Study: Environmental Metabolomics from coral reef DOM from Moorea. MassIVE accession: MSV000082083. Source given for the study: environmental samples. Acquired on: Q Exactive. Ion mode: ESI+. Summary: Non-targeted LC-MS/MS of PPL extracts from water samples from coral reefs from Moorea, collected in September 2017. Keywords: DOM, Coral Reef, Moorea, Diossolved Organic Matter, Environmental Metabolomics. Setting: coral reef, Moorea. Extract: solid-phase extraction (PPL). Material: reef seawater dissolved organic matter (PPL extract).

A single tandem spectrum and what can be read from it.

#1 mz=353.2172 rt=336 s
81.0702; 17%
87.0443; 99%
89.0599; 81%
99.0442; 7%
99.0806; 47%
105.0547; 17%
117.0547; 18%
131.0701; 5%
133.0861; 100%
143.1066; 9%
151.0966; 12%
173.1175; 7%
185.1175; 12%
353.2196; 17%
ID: Likely formula C16H32O8 ([M+H]+, ion C16H33O8+). (p = 0.88).
Fragment ions: 81.0702: C6H9+; 87.0443: C4H7O2+; 89.0599: C4H9O2+; 99.0442: C5H7O2+; 99.0806: C6H11O+; 105.0547: C4H9O3+; 117.0547: C5H9O3+; 131.0701: C6H11O3+; 133.0861: C6H13O3+; 143.1066: C8H15O2+; 173.1175: C9H17O3+; 185.1175: C10H17O3+; 353.2196: precursor
